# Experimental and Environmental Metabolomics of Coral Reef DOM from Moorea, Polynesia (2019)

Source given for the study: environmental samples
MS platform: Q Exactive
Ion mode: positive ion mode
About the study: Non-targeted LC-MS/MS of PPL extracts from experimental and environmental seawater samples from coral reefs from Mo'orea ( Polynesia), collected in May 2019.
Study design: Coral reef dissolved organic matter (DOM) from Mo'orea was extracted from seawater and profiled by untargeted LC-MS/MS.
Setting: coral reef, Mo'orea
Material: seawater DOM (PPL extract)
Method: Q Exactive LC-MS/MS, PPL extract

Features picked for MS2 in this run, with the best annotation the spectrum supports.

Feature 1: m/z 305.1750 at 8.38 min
93.070: 32 (C7H9+), 107.086: 35 (C8H11+), 119.086: 33 (C9H11+), 133.101: 30 (C10H13+), 145.101: 31 (C11H13+), 157.101: 33 (C12H13+), 159.117: 39 (C12H15+), 171.117: 36 (C13H15+), 185.133: 34 (C14H17+), 245.154: 39 (C16H21O2+ (loss of C2H4O2)), 259.170: 46 (C17H23O2+ (loss of CH2O2)), 287.165: 71 (C18H23O3+ (loss of H2O)), 287.201: 37, 305.175: 100 (precursor)
What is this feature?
Ion formula C18H25O4+; adduct and structure open. Confidence 1.00.

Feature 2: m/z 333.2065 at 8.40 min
81.070: 39 (C6H9+), 107.086: 51 (C8H11+), 119.086: 42 (C9H11+), 121.101: 37 (C9H13+), 133.101: 36 (C10H13+), 145.101: 44 (C11H13+), 151.076: 60 (C9H11O2+), 159.117: 40 (C12H15+), 171.117: 39 (C13H15+), 287.165: 37 (C18H23O3+ (loss of C2H6O)), 297.185: 43 (C20H25O2+ (loss of 2 H2O)), 315.159: 58, 315.196: 85 (C20H27O3+ (loss of H2O)), 333.207: 100 (precursor)
Best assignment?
Ion formula C20H29O4+; adduct and structure open. Confidence 1.00.

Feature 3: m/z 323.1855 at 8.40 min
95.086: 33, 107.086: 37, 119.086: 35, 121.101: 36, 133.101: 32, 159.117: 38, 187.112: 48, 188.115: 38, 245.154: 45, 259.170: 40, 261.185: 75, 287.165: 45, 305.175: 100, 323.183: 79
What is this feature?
No annotation.

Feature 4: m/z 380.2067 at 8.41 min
239.143: 19 (C17H19O+), 257.154: 24 (C17H21O2+), 271.169: 23 (C18H23O2+), 285.149: 34 (C18H21O3+ (loss of C2H9NO3)), 299.164: 39 (C19H23O3+ (loss of CH7NO3)), 303.159: 25 (C18H23O4+ (loss of C2H7NO2)), 313.143: 18 (C19H21O4+ (loss of CH9NO2)), 317.175: 56 (C19H25O4+ (loss of CH5NO2)), 327.159: 34 (C20H23O4+ (loss of 2 H2O + NH3)), 327.196: 29, 331.154: 31 (C19H23O5+ (loss of CH7NO)), 345.169: 92 (C20H25O5+ (loss of H2O + NH3)), 345.207: 39, 363.180: 100 (C20H27O6+ (loss of NH3))
What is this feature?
C20H30NO6+; most likely C20H26O6 as [M+NH4]+. No structure assigned. Confidence 0.96.

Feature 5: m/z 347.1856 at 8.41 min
81.070: 31 (C6H9+), 107.086: 38 (C8H11+), 119.086: 31 (C9H11+), 121.101: 33 (C9H13+), 145.101: 33 (C11H13+), 157.102: 30 (C12H13+), 159.117: 30 (C12H15+), 269.154: 34 (C18H21O2+ (loss of C2H6O3)), 283.170: 42 (C19H23O2+ (loss of CH2O2 + H2O)), 287.165: 33 (C18H23O3+ (loss of C2H4O2)), 301.180: 52 (C19H25O3+ (loss of CH2O2)), 311.164: 34 (C20H23O3+ (loss of 2 H2O)), 329.175: 75 (C20H25O4+ (loss of H2O)), 347.186: 100 (precursor)
What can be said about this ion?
Ion formula C20H27O5+; adduct and structure open. Confidence 1.00.

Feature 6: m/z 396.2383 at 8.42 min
121.101: 31 (C9H13+), 301.180: 38 (C19H25O3+ (loss of C2H9NO3)), 315.159: 34 (C19H23O4+ (loss of C2H11NO2)), 315.196: 50 (C20H27O3+ (loss of CH7NO3)), 329.175: 41 (C20H25O4+ (loss of CH9NO2)), 333.170: 48 (C19H25O5+ (loss of C2H9NO)), 333.207: 34 (C20H29O4+ (loss of CH5NO2)), 343.191: 63 (C21H27O4+ (loss of 2 H2O + NH3)), 347.149: 35, 347.186: 35 (C20H27O5+ (loss of CH7NO)), 361.164: 60, 361.202: 100 (C21H29O5+ (loss of H2O + NH3)), 379.175: 59, 379.213: 56 (C21H31O6+ (loss of NH3))
Best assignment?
C21H34NO6+; most likely C21H30O6 as [M+NH4]+. No structure assigned. Confidence 0.99.

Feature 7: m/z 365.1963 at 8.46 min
81.070: 47 (C6H9+), 93.070: 50 (C7H9+), 95.086: 52 (C7H11+), 107.086: 53 (C8H11+), 109.065: 45 (C7H9O+), 119.086: 49 (C9H11+), 121.101: 49 (C9H13+), 133.101: 47 (C10H13+), 145.101: 48 (C11H13+), 159.117: 55 (C12H15+), 287.164: 51 (C18H23O3+ (loss of C2H6O3)), 301.180: 56 (C19H25O3+ (loss of CH2O2 + H2O)), 347.186: 100 (C20H27O5+ (loss of H2O)), 365.196: 60 (precursor)
Identity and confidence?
Ion formula C20H29O6+; adduct and structure open. Confidence 1.00.

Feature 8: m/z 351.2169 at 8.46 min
81.070: 76 (C6H9+), 93.070: 76 (C7H9+), 95.086: 81 (C7H11+), 107.086: 100 (C8H11+), 109.101: 77 (C8H13+), 119.086: 80 (C9H11+), 121.101: 90 (C9H13+), 133.101: 73 (C10H13+), 145.101: 79 (C11H13+), 159.117: 74 (C12H15+), 273.150: 71, 315.197: 89 (C20H27O3+ (loss of 2 H2O)), 333.171: 73, 333.208: 93 (C20H29O4+ (loss of H2O))
What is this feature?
Ion formula C20H31O5+; adduct and structure open. Confidence 1.00.

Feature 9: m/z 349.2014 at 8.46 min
81.070: 42 (C6H9+), 93.070: 39 (C7H9+), 95.086: 44 (C7H11+), 107.086: 61 (C8H11+), 109.065: 38 (C7H9O+), 119.086: 49 (C9H11+), 121.101: 41 (C9H13+), 133.101: 46 (C10H13+), 145.101: 41 (C11H13+), 271.170: 44 (C18H23O2+ (loss of C2H6O3)), 285.185: 52 (C19H25O2+ (loss of CH2O2 + H2O)), 313.180: 61 (C20H25O3+ (loss of 2 H2O)), 331.191: 100 (C20H27O4+ (loss of H2O)), 349.201: 85 (precursor)
What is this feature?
Ion formula C20H29O5+; adduct and structure open. Confidence 1.00.

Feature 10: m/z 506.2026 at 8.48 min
149.023: 100 (C8H5O3+), 189.055: 4 (C11H9O3+), 207.065: 88 (C11H11O4+), 265.107: 85 (C14H17O5+)
Identity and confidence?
C25H32NO10+; most likely C25H28O10 as [M+NH4]+. No structure assigned. Confidence 0.96.
Ranked candidates for C25H28O10 [M+NH4]+: 0.06 CC(O)COC(=O)c1ccc(C(=O)OCC(C)OC(=O)c2ccc(C(=O)OCC(C)O)cc2)cc1; 0.04 CC(O)COC(=O)c1ccccc1C(=O)OCC(C)OC(=O)c1ccccc1C(=O)OCC(C)O (in silico); 0.90 not listed

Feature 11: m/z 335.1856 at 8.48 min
81.070: 49 (C6H9+), 95.086: 59 (C7H11+), 107.086: 65 (C8H11+), 109.101: 54 (C8H13+), 119.086: 53 (C9H11+), 121.101: 53 (C9H13+), 123.081: 50 (C8H11O+), 133.101: 57 (C10H13+), 145.101: 52 (C11H13+), 271.170: 56 (C18H23O2+ (loss of CH2O2 + H2O)), 289.180: 49 (C18H25O3+ (loss of CH2O2)), 317.175: 100 (C19H25O4+ (loss of H2O)), 317.212: 71, 335.186: 96 (precursor)
What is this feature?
Ion formula C19H27O5+; adduct and structure open. Confidence 0.99.

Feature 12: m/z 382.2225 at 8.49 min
107.086: 23 (C8H11+), 133.101: 22 (C10H13+), 269.154: 28 (C18H21O2+), 273.185: 20 (C18H25O2+), 287.164: 40 (C18H23O3+ (loss of C2H9NO3)), 301.180: 43 (C19H25O3+ (loss of CH7NO3)), 305.175: 21 (C18H25O4+ (loss of C2H7NO2)), 315.159: 30 (C19H23O4+ (loss of CH9NO2)), 319.191: 39 (C19H27O4+ (loss of CH5NO2)), 329.175: 42 (C20H25O4+ (loss of 2 H2O + NH3)), 333.170: 40 (C19H25O5+ (loss of CH7NO)), 347.186: 100 (C20H27O5+ (loss of H2O + NH3)), 365.159: 19, 365.196: 64 (C20H29O6+ (loss of NH3))
Best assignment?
C20H32NO6+; most likely C20H28O6 as [M+NH4]+. No structure assigned. Confidence 0.98.

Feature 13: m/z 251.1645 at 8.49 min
95.086: 18 (C7H11+), 107.086: 20 (C8H11+), 121.101: 18 (C9H13+), 133.101: 20 (C10H13+), 145.101: 21 (C11H13+), 147.117: 19 (C11H15+), 155.071: 17 (C8H11O3+ (loss of C7H12)), 167.071: 22 (C9H11O3+ (loss of C6H12)), 173.133: 24 (C13H17+ (loss of C2H6O3)), 191.107: 22 (C12H15O2+ (loss of C3H8O)), 191.143: 30 (C13H19O+ (loss of C2H4O2)), 205.160: 21 (C14H21O+ (loss of CH2O2)), 233.154: 47 (C15H21O2+ (loss of H2O)), 251.165: 100 (precursor)
What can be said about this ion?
C15H23O3+; most likely C15H22O3 as [M+H]+. No structure assigned. Confidence 0.96.

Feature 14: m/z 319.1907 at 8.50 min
81.070: 12 (C6H9+), 93.070: 19 (C7H9+), 95.086: 16 (C7H11+), 107.086: 13 (C8H11+), 119.086: 14 (C9H11+), 121.101: 22 (C9H13+), 145.042: 24, 145.101: 55 (C11H13+), 163.112: 57 (C11H15O+), 175.112: 17 (C12H15O+), 181.122: 28 (C11H17O2+), 283.170: 33 (C19H23O2+ (loss of 2 H2O)), 301.180: 92 (C19H25O3+ (loss of H2O)), 319.190: 100 (precursor)
Which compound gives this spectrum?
Ion formula C19H27O4+; adduct and structure open. Confidence 1.00.

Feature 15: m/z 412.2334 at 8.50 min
97.065: 12 (C6H9O+), 99.044: 9 (C5H7O2+), 115.075: 100 (C6H11O2+), 149.024: 25 (C8H5O3+), 171.066: 12 (C8H11O4+), 299.165: 11 (C19H23O3+), 317.175: 12 (C19H25O4+ (loss of C2H9NO3)), 331.191: 11 (C20H27O4+ (loss of CH7NO3)), 345.170: 12 (C20H25O5+ (loss of CH9NO2)), 349.202: 9 (C20H29O5+ (loss of CH5NO2)), 359.186: 13 (C21H27O5+ (loss of 2 H2O + NH3)), 363.181: 13 (C20H27O6+ (loss of CH7NO)), 377.196: 22 (C21H29O6+ (loss of H2O + NH3)), 395.207: 12 (C21H31O7+ (loss of NH3))
Annotation?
Tentative composition C21H34NO7+. Confidence 0.72.

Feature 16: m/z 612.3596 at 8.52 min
81.070: 6 (C6H9+), 87.044: 6 (C4H7O2+), 89.060: 26 (C4H9O2+), 99.044: 100 (C5H7O2+), 99.081: 6 (C6H11O+), 133.086: 25 (C6H13O3+), 177.113: 4, 357.192: 10, 391.233: 5 (C19H35O8+)
Best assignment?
C28H54NO13+; most likely C28H50O13 as [M+NH4]+. No structure assigned. Confidence 0.97.

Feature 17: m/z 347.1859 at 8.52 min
81.070: 32 (C6H9+), 95.086: 37 (C7H11+), 107.086: 39 (C8H11+), 119.086: 34 (C9H11+), 121.101: 31 (C9H13+), 145.101: 34 (C11H13+), 149.096: 43 (C10H13O+), 269.154: 36 (C18H21O2+ (loss of C2H6O3)), 283.170: 42 (C19H23O2+ (loss of CH2O2 + H2O)), 287.165: 30 (C18H23O3+ (loss of C2H4O2)), 301.180: 36 (C19H25O3+ (loss of CH2O2)), 311.165: 32 (C20H23O3+ (loss of 2 H2O)), 329.175: 76 (C20H25O4+ (loss of H2O)), 347.186: 100 (precursor)
What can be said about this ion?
Ion formula C20H27O5+; adduct and structure open. Confidence 0.99.

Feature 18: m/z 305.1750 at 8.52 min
95.086: 41 (C7H11+), 107.086: 36 (C8H11+), 119.086: 41 (C9H11+), 133.101: 35 (C10H13+), 145.101: 36 (C11H13+), 157.101: 37 (C12H13+), 159.117: 39 (C12H15+), 161.096: 35 (C11H13O+), 245.154: 38 (C16H21O2+ (loss of C2H4O2)), 259.170: 42 (C17H23O2+ (loss of CH2O2)), 287.065: 33, 287.165: 81 (C18H23O3+ (loss of H2O)), 287.201: 65, 305.175: 100 (precursor)
Annotation?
Ion formula C18H25O4+; adduct and structure open. Confidence 1.00.

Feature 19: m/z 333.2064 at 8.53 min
81.070: 43 (C6H9+), 93.070: 44 (C7H9+), 95.086: 44 (C7H11+), 107.086: 55 (C8H11+), 109.101: 48 (C8H13+), 119.086: 48 (C9H11+), 121.101: 44 (C9H13+), 145.101: 48 (C11H13+), 159.117: 41 (C12H15+), 171.117: 43 (C13H15+), 297.185: 53 (C20H25O2+ (loss of 2 H2O)), 315.159: 59, 315.196: 88 (C20H27O3+ (loss of H2O)), 333.207: 100 (precursor)
Identity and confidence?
Ion formula C20H29O4+; adduct and structure open. Confidence 1.00.

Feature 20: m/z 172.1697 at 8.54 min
109.101: 3 (C8H13+ (loss of C2H9NO)), 116.107: 18 (C6H14NO+ (loss of C4H8)), 130.159: 17 (C8H20N+ (loss of C2H2O)), 154.086: 1, 172.170: 100 (precursor)
What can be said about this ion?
C10H22NO+; most likely C10H21NO as [M+H]+. No structure assigned. Likely class: Carboxylic acids and derivatives. Confidence 0.98.
Ranked candidates for C10H21NO [M+H]+: 0.17 N,N-Dibutylacetamide, CCCCN(CCCC)C(C)=O; 0.83 not listed

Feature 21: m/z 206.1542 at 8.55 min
100.076: 29 (C5H10NO+), 105.070: 3 (C8H9+), 119.049: 5 (C8H7O+ (loss of C5H13N)), 133.065: 71 (C9H9O+ (loss of C4H11N)), 206.154: 100 (precursor)
What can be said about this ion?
C13H20NO+; most likely C13H19NO as [M+H]+. No structure assigned. Confidence 0.99.

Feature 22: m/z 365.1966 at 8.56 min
81.070: 61 (C6H9+), 93.070: 59 (C7H9+), 95.086: 68 (C7H11+), 107.086: 82 (C8H11+), 109.101: 59 (C8H13+), 119.086: 60 (C9H11+), 133.101: 63 (C10H13+), 145.101: 62 (C11H13+), 157.101: 58 (C12H13+), 287.164: 65 (C18H23O3+ (loss of C2H6O3)), 301.180: 64 (C19H25O3+ (loss of CH2O2 + H2O)), 329.175: 67 (C20H25O4+ (loss of 2 H2O)), 347.186: 100 (C20H27O5+ (loss of H2O)), 365.197: 79 (precursor)
Which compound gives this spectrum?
C20H29O6+; most likely C20H28O6 as [M+H]+. No structure assigned. Confidence 0.92.

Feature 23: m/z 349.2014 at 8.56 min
81.070: 49 (C6H9+), 93.070: 41 (C7H9+), 95.086: 47 (C7H11+), 107.086: 66 (C8H11+), 119.086: 50 (C9H11+), 121.101: 46 (C9H13+), 133.101: 43 (C10H13+), 145.101: 44 (C11H13+), 159.117: 42 (C12H15+), 271.170: 45 (C18H23O2+ (loss of C2H6O3)), 285.185: 50 (C19H25O2+ (loss of CH2O2 + H2O)), 313.180: 60 (C20H25O3+ (loss of 2 H2O)), 331.191: 97 (C20H27O4+ (loss of H2O)), 349.202: 100 (precursor)
What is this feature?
Ion formula C20H29O5+; adduct and structure open. Confidence 1.00.

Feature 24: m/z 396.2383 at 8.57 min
145.101: 39 (C11H13+), 173.096: 42 (C12H13O+), 187.112: 46 (C13H15O+), 215.107: 55 (C14H15O2+), 233.117: 38 (C14H17O3+), 315.196: 50 (C20H27O3+ (loss of CH7NO3)), 329.175: 39 (C20H25O4+ (loss of CH9NO2)), 333.170: 41 (C19H25O5+ (loss of C2H9NO)), 343.191: 64 (C21H27O4+ (loss of 2 H2O + NH3)), 347.186: 41 (C20H27O5+ (loss of CH7NO)), 361.164: 52, 361.202: 100 (C21H29O5+ (loss of H2O + NH3)), 379.175: 63, 379.213: 52 (C21H31O6+ (loss of NH3))
Identity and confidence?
C21H34NO6+; most likely C21H30O6 as [M+NH4]+. No structure assigned. Confidence 0.97.

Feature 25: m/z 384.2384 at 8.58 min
107.086: 32 (C8H11+), 271.171: 56 (C18H23O2+), 289.181: 40 (C18H25O3+ (loss of C2H9NO3)), 303.197: 65 (C19H27O3+ (loss of CH7NO3)), 317.176: 40 (C19H25O4+ (loss of CH9NO2)), 321.170: 30 (C18H25O5+ (loss of C2H9NO)), 321.208: 76, 331.192: 71, 335.150: 37, 335.187: 33, 349.165: 42, 349.203: 100 (C20H29O5+ (loss of H2O + NH3)), 367.176: 34, 367.213: 51 (C20H31O6+ (loss of NH3))
Annotation?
C20H34NO6+; most likely C20H30O6 as [M+NH4]+. No structure assigned. Confidence 0.95.

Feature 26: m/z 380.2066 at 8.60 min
208.133: 47 (C12H18NO2+), 241.159: 31 (C17H21O+), 271.170: 52 (C18H23O2+), 285.149: 40 (C18H21O3+ (loss of C2H9NO3)), 299.165: 62 (C19H23O3+ (loss of CH7NO3)), 303.160: 32 (C18H23O4+ (loss of C2H7NO2)), 313.144: 31 (C19H21O4+ (loss of CH9NO2)), 317.175: 59 (C19H25O4+ (loss of CH5NO2)), 327.159: 32 (C20H23O4+ (loss of 2 H2O + NH3)), 327.196: 30, 331.154: 33 (C19H23O5+ (loss of CH7NO)), 345.170: 90 (C20H25O5+ (loss of H2O + NH3)), 345.207: 47, 363.181: 100 (C20H27O6+ (loss of NH3))
Best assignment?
Ion formula C20H30NO6+; adduct and structure open. Confidence 1.00.

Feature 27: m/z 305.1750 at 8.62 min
95.086: 20 (C7H11+), 119.086: 21 (C9H11+), 129.018: 100 (C5H5O4+), 157.101: 19 (C12H13+), 159.117: 19 (C12H15+), 185.081: 26 (C9H13O4+), 185.133: 19 (C14H17+), 227.143: 19 (C16H19O+ (loss of C2H6O3)), 228.196: 28, 245.154: 23 (C16H21O2+ (loss of C2H4O2)), 259.170: 25 (C17H23O2+ (loss of CH2O2)), 287.165: 49 (C18H23O3+ (loss of H2O)), 287.201: 21, 305.175: 50 (precursor)
Identity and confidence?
Ion formula C18H25O4+; adduct and structure open. Confidence 1.00.

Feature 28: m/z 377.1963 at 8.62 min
81.070: 47 (C6H9+), 93.070: 46 (C7H9+), 95.086: 54 (C7H11+), 105.070: 42 (C8H9+), 107.086: 58 (C8H11+), 109.101: 41 (C8H13+), 119.086: 55 (C9H11+), 121.101: 48 (C9H13+), 133.101: 50 (C10H13+), 145.101: 55 (C11H13+), 299.165: 50 (C19H23O3+ (loss of C2H6O3)), 341.175: 41 (C21H25O4+ (loss of 2 H2O)), 359.186: 81 (C21H27O5+ (loss of H2O)), 377.196: 100 (precursor)
Annotation?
Ion formula C21H29O6+; adduct and structure open. Confidence 1.00.

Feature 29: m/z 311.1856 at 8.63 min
107.049: 3, 107.086: 3, 121.101: 4 (C9H13+), 127.075: 7 (C7H11O2+), 163.112: 8 (C11H15O+), 181.122: 6 (C11H17O2+), 191.107: 6 (C12H15O2+), 209.117: 100 (C12H17O3+), 237.112: 71 (C13H17O4+ (loss of C4H10O)), 247.170: 4, 255.123: 13 (C13H19O5+ (loss of C4H8)), 265.180: 28 (C16H25O3+ (loss of CH2O2)), 293.175: 21 (C17H25O4+ (loss of H2O)), 311.186: 19 (precursor)
Best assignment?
Ion formula C17H27O5+; adduct and structure open. Confidence 0.94.

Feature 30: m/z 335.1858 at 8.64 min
81.070: 58 (C6H9+), 93.070: 58 (C7H9+), 95.086: 67 (C7H11+), 107.086: 74 (C8H11+), 109.101: 56 (C8H13+), 119.086: 75 (C9H11+), 121.101: 64 (C9H13+), 133.101: 69 (C10H13+), 145.101: 68 (C11H13+), 257.154: 55 (C17H21O2+ (loss of C2H6O3)), 299.201: 63, 317.175: 100 (C19H25O4+ (loss of H2O)), 317.212: 89, 335.185: 99 (precursor)
Identity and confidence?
Ion formula C19H27O5+; adduct and structure open. Confidence 1.00.
